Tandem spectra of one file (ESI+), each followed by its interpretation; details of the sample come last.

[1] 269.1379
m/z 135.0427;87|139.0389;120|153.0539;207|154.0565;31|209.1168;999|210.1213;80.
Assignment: Likely formula C14H20O5 ([M+H]+, ion C14H21O5+). Confidence 0.96. RT 4.8 min.
Peak assignments: 209.1168 C12H17O3+ (loss of C2H4O2) | 153.0539 C8H9O3+ | 139.0389 C7H7O3+ | 135.0427 C8H7O2+
Chance of each structure for C14H20O5 [M+H]+: 0.37 CCCCCc1oc(CCC(=O)O)c(C(=O)O)c1C | 0.63 something else

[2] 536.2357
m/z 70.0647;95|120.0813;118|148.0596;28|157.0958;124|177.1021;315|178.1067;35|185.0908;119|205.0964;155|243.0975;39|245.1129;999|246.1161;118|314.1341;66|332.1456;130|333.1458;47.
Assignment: Likely formula C24H33N5O9 ([M+H]+, ion C24H34N5O9+). Confidence 0.98. RT 2.4 min.
Peak assignments: 314.1341 C13H20N3O6+ | 245.1129 C10H17N2O5+ | 205.0964 C11H13N2O2+ | 185.0908 C8H13N2O3+ | 177.1021 C10H13N2O+ | 120.0813 C8H10N+ | 70.0647 C4H8N+
Chance of each structure for C24H33N5O9 [M+H]+: 0.22 NCC(=O)NC(Cc1ccccc1)C(=O)NC(CO)C(=O)N1CCCC1C(=O)NC(CCC(=O)O)C(=O)O (in silico) | 0.78 something else

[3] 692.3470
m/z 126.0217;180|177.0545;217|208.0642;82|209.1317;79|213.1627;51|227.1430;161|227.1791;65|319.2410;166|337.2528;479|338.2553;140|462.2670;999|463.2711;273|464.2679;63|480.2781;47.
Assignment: Likely formula C36H53NO10S ([M+H]+, ion C36H54NO10S+). Class: Steroids and steroid derivatives. Confidence 0.92. RT 5.6 min.
Peak assignments: 464.2679 C22H42NO7S+ | 337.2528 C24H33O+ | 319.2410 C24H31+ | 227.1791 C17H23+ | 227.1430 C16H19O+ | 213.1627 C16H21+ | 209.1317 C16H17+ | 208.0642 C7H14NO4S+ | 177.0545 C10H9O3+ | 126.0217 C2H8NO3S+
Chance of each structure for C36H53NO10S [M+H]+: 0.17 COc1cc(C=CC(=O)OC2CCC3(C)C(C2)CC(O)C2C3CC(O)C3(C)C(C(C)CCC(=O)NCCS(=O)(=O)O)CCC23)ccc1O (in silico) | 0.83 something else

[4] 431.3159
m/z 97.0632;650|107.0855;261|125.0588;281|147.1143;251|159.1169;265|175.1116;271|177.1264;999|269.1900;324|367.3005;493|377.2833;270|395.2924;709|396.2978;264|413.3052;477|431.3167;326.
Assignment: Best structure, with high confidence: CC(CCCC(C)C1CCC2C3C(O)CC4=CC(=O)CCC4(C)C3CCC12C)C(=O)O (C27H42O4, [M+H]+). Confidence 0.92. RT 5.7 min.
Peak assignments: 431.3167 precursor | 413.3052 C27H41O3+ (loss of H2O) | 395.2924 C27H39O2+ (loss of 2 H2O) | 377.2833 C27H37O+ (loss of 3 H2O) | 269.1900 C19H25O+ | 177.1264 C12H17O+ | 175.1116 C12H15O+ | 159.1169 C12H15+ | 125.0588 C7H9O2+ | 107.0855 C8H11+
Chance of each structure for C27H42O4 [M+H]+: 0.92 CC(CCCC(C)C1CCC2C3C(O)CC4=CC(=O)CCC4(C)C3CCC12C)C(=O)O | 0.08 something else

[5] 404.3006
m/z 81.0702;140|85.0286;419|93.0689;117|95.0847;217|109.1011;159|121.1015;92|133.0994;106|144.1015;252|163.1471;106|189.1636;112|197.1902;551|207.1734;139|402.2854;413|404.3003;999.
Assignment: [M+H]+ of CAR 14:0;O2, C21H41NO6 (rule-based lipid annotation). RT 4.5 min.
Peak assignments: 404.3003 precursor | 207.1734 C14H23O+ | 197.1902 C13H25O+ | 189.1636 C14H21+ | 163.1471 C12H19+ | 144.1015 C7H14NO2+ | 121.1015 C9H13+ | 109.1011 C8H13+ | 95.0847 C7H11+ | 93.0689 C7H9+ | 85.0286 C4H5O2+ | 81.0702 C6H9+

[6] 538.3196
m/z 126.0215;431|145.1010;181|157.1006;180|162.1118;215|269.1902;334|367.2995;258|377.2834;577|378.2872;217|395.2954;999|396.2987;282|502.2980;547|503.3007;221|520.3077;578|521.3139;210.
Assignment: Composition C29H48NO6S+; not identified further. Confidence 0.91. RT 4.8 min.
Peak assignments: 520.3077 C29H46NO5S+ (loss of H2O) | 502.2980 C29H44NO4S+ (loss of 2 H2O) | 395.2954 C24H43O2S+ | 377.2834 C27H37O+ | 367.2995 C26H39O+ | 269.1902 C19H25O+ | 162.1118 C7H16NO3+ | 157.1006 C12H13+ | 145.1010 C11H13+ | 126.0215 C2H8NO3S+

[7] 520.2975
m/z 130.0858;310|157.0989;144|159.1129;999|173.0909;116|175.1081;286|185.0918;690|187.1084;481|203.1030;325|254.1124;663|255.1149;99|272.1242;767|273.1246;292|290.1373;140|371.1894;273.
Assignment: Likely formula C22H41N5O9 ([M+H]+, ion C22H42N5O9+). Confidence 0.96. RT 2.8 min.
Peak assignments: 272.1242 C11H18N3O5+ | 254.1124 C11H16N3O4+ | 203.1030 C8H15N2O4+ | 185.0918 C8H13N2O3+ | 175.1081 C7H15N2O3+ | 173.0909 C7H13N2O3+ | 159.1129 C7H15N2O2+ | 130.0858 C6H12NO2+

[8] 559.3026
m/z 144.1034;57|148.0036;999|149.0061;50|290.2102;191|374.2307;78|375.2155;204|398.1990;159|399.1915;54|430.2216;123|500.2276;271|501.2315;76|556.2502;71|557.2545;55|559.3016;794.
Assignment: Likely formula C25H48N2O8S ([M+Na]+, ion C25H48N2NaO8S+). Confidence 0.93. RT 4.6 min.
Peak assignments: 559.3016 precursor | 500.2276 C22H39NNaO8S+ (loss of C3H9N) | 430.2216 C19H37NNaO6S+ | 399.1915 C17H32N2NaO5S+ | 374.2307 C22H32NO4+ | 290.2102 C18H28NO2+ | 148.0036 C2H7NNaO3S+
Chance of each structure for C25H48N2O8S [M+Na]+: 0.22 C[N+](C)(C)CC(CC(=O)[O-])OC(=O)CCCCCCCCCCCCCCC(=O)NCCS(=O)(=O)O (in silico) | 0.78 something else

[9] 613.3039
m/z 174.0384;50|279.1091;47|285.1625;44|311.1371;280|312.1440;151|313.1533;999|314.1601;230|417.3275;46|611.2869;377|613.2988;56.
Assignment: Likely formula C35H40N4O6 ([M+H]+, ion C35H41N4O6+). Confidence 0.96. RT 6.5 min.
Peak assignments: 613.2988 precursor | 314.1601 C15H24NO6+ | 313.1533 C18H21N2O3+ | 312.1440 C15H22NO6+ | 311.1371 C18H19N2O3+ | 285.1625 C22H21+ | 174.0384 C6H8NO5+
Chance of each structure for C35H40N4O6 [M+H]+: 0.35 C=CC1=C(C)C(=Cc2[nH]c(Cc3[nH]c(C=C4NC(=O)C(C)=C4C=C)c(C)c3CCC(=O)OC)c(CCC(=O)OC)c2C)NC1=O | 0.16 C=CC1=C(C)C(=O)NC1=Cc1[nH]c(Cc2[nH]c(C=C3NC(=O)C(C)=C3C=C)c(C)c2CCC(=O)OC)c(CCC(=O)OC)c1C | 0.08 C=CC1=C(C)C(=Cc2[nH]c(Cc3[nH]c(C=C4NC(=O)C(C=C)=C4C)c(C)c3CCC(=O)OC)c(CCC(=O)OC)c2C)NC1=O | 0.07 C=CC1=C(C)C(=O)NC1=Cc1[nH]c(Cc2[nH]c(C=C3NC(=O)C(C)=C3C=C)c(C)c2CC(C)C(=O)O)c(CC(C)C(=O)O)c1C | 0.05 C=CC1=C(C)C(=Cc2[nH]c(Cc3[nH]c(C=C4NC(=O)C(C=C)=C4C)c(C)c3C(C)CC(=O)O)c(C(C)CC(=O)O)c2C)NC1=O | 0.29 something else

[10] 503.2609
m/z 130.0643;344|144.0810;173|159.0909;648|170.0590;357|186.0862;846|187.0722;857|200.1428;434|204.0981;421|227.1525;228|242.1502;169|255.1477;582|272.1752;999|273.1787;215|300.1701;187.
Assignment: Likely formula C24H34N6O6 ([M+H]+, ion C24H35N6O6+). Confidence 0.99. RT 2.9 min.
Peak assignments: 300.1701 C17H22N3O2+ | 272.1752 C16H22N3O+ | 255.1477 C16H19N2O+ | 242.1502 C11H20N3O3+ | 204.0981 C7H14N3O4+ | 200.1428 C14H18N+ | 187.0722 C8H7N6+ | 186.0862 C7H12N3O3+ | 170.0590 C11H8NO+ | 159.0909 C10H11N2+ | 144.0810 C10H10N+ | 130.0643 C9H8N+
Chance of each structure for C24H34N6O6 [M+H]+: 0.14 CC(C)CC(NC(=O)C(N)Cc1c[nH]c2ccccc12)C(=O)NC(CCC(N)=O)C(=O)NCC(=O)O (in silico) | 0.05 CCC(C)C(NC(=O)C(N)Cc1c[nH]c2ccccc12)C(=O)NC(CCC(N)=O)C(=O)NCC(=O)O (in silico) | 0.81 something else

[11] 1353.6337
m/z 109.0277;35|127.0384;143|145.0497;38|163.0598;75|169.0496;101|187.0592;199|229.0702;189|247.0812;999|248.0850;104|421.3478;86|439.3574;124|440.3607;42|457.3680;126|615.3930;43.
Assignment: Composition C63H101O31+; not identified further. Confidence 0.90. RT 4.2 min.
Peak assignments: 457.3680 C30H49O3+ | 439.3574 C30H47O2+ | 247.0812 C10H15O7+ | 229.0702 C10H13O6+ | 187.0592 C8H11O5+ | 169.0496 C8H9O4+ | 163.0598 C6H11O5+ | 127.0384 C6H7O3+

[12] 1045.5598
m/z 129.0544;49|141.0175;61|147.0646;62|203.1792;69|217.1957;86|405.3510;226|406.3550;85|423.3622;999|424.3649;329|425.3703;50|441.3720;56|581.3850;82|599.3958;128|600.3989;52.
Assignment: Likely formula C52H84O21 ([M+H]+, ion C52H85O21+). Confidence 0.95. RT 5.2 min.
Peak assignments: 441.3720 C30H49O2+ | 423.3622 C30H47O+ | 405.3510 C30H45+ | 203.1792 C15H23+ | 147.0646 C6H11O4+ | 141.0175 C6H5O4+ | 129.0544 C6H9O3+
Chance of each structure for C52H84O21 [M+H]+: 0.18 CC1OC(OC2C(OC3C(OC4CCC5(C)C(CCC6(C)C5CC=C5C7CC(C)(C)CC(OC8OCC(O)C(O)C8O)C7(C)CCC56C)C4(C)CO)OC(C(=O)O)C(O)C3O)OCC(O)C2O)C(O)C(O)C1O | 0.82 something else

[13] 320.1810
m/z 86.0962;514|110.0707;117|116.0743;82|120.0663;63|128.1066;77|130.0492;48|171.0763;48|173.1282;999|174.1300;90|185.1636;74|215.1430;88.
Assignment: Likely formula C13H25N3O6 ([M+H]+, ion C13H26N3O6+). Confidence 0.97. RT 0.6 min.
Peak assignments: 185.1636 C10H21N2O+ | 173.1282 C8H17N2O2+ | 171.0763 C7H11N2O3+ | 130.0492 C5H8NO3+ | 128.1066 C7H14NO+ | 110.0707 C5H8N3+ | 86.0962 C5H12N+
Chance of each structure for C13H25N3O6 [M+H]+: 0.26 Ser-Ile-Thr, CCC(C)C(NC(=O)C(N)CO)C(=O)NC(C(=O)O)C(C)O | 0.11 Ser-Leu-Thr, CC(C)CC(NC(=O)C(N)CO)C(=O)NC(C(=O)O)C(C)O | 0.63 something else

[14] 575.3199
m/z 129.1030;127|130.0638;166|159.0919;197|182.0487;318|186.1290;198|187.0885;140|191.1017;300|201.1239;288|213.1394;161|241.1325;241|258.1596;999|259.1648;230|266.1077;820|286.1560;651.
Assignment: Likely formula C28H42N6O7 ([M+H]+, ion C28H43N6O7+). Confidence 0.95. RT 3.3 min.
Peak assignments: 286.1560 C18H22O3+• | 266.1077 C21H14+• | 258.1596 C15H20N3O+ | 241.1325 C15H17N2O+ | 191.1017 C7H15N2O4+ | 159.0919 C10H11N2+
Chance of each structure for C28H42N6O7 [M+H]+: 0.13 CC(NC(=O)C(NC(=O)C(NC(=O)C(NC(=O)C(N)Cc1c[nH]c2ccccc12)C(C)C)C(C)C)C(C)O)C(=O)O (in silico) | 0.04 CC(NC(=O)C(NC(=O)C(Cc1c[nH]c2ccccc12)NC(=O)C(N)C(C)C)C(C)C)C(=O)NC(C(=O)O)C(C)O (in silico) | 0.83 something else

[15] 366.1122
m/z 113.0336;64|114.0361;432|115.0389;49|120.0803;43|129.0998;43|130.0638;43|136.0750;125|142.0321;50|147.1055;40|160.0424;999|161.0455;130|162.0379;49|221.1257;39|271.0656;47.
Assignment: Likely formula C16H19N3O5S ([M+H]+, ion C16H20N3O5S+). Confidence 0.94. RT 2.7 min.
Peak assignments: 160.0424 C6H10NO2S+ | 142.0321 C6H8NOS+ | 136.0750 C8H10NO+ | 130.0638 C9H8N+ | 120.0803 C8H10N+ | 114.0361 C5H8NS+ | 113.0336 C4H5N2O2+
Chance of each structure for C16H19N3O5S [M+H]+: 0.18 amoxicillin diketopiperazine, CC1(C)SC(C2NC(=O)C(c3ccc(O)cc3)NC2=O)NC1C(=O)O | 0.82 something else

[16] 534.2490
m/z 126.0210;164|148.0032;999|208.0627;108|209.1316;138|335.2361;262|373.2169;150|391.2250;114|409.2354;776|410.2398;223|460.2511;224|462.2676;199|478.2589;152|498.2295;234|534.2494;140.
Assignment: Likely formula C26H41NO7S ([M+Na]+, ion C26H41NNaO7S+). Confidence 0.97. RT 4.0 min.
Peak assignments: 534.2494 precursor | 478.2589 C24H41NNaO5S+ (loss of C2O2) | 460.2511 C26H38NO4S+ (loss of H3NaO3) | 409.2354 C24H34NaO4+ | 373.2169 C21H34NaO2S+ | 209.1316 C16H17+ | 208.0627 C7H14NO4S+ | 126.0210 C2H8NO3S+

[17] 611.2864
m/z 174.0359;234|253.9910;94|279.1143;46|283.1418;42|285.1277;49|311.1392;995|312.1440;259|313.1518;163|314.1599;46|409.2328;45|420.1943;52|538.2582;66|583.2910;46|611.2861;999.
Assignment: Likely formula C35H38N4O6 ([M+H]+, ion C35H39N4O6+). Confidence 0.95. RT 6.5 min.
Peak assignments: 611.2861 precursor | 583.2910 C34H39N4O5+ (loss of CO) | 538.2582 C34H36NO5+ (loss of CH3N3O) | 420.1943 C29H26NO2+ | 314.1599 C15H24NO6+ | 313.1518 C15H23NO6+• | 311.1392 C18H19N2O3+ | 285.1277 C21H17O+
Chance of each structure for C35H38N4O6 [M+H]+: 0.30 C=CC1=C(C)C(C=c2[nH]c(=Cc3[nH]c(C=C4NC(=O)C(C)=C4C=C)c(C)c3CCC(=O)OC)c(CCC(=O)OC)c2C)=NC1=O | 0.04 C=CC1=C(C)C(C=C2NC(=O)C(CCC(=O)OC)=C2C)=NC1=Cc1[nH]c(C=C2NC(=O)C(CCC(=O)OC)=C2C)c(C=C)c1C | 0.03 C=CC1=C(C)C(=O)NC1=Cc1[nH]c(C=c2[nH]c(=CC3=NC(=O)C(C)=C3C=C)c(C)c2CCC(=O)OC)c(CCC(=O)OC)c1C | 0.63 something else

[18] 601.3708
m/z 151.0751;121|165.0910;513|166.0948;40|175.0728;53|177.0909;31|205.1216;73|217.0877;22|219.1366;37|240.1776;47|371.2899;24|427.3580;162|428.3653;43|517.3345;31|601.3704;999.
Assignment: Likely formula C33H54O8 ([M+Na]+, ion C33H54NaO8+). Class: Steroids and steroid derivatives. Another ion of the same compound would help confirm this. Confidence 0.91. RT 5.8 min.
Peak assignments: 601.3704 precursor | 371.2899 C23H40NaO2+ | 219.1366 C14H19O2+ | 205.1216 C13H17O2+ | 177.0909 C11H13O2+ | 175.0728 C9H12NaO2+ | 165.0910 C10H13O2+ | 151.0751 C9H11O2+

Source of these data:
Organism: Acinonyx jubatus
Instrument: maXis
Extract: 50% methanol
Material: feces
Method: C18 UHPLC, maXis Q-TOF, positive mode
Treatment: beef-only diet
Title: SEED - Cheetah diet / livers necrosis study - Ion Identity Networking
Keywords: cheetah, liver, diet, food, fecal
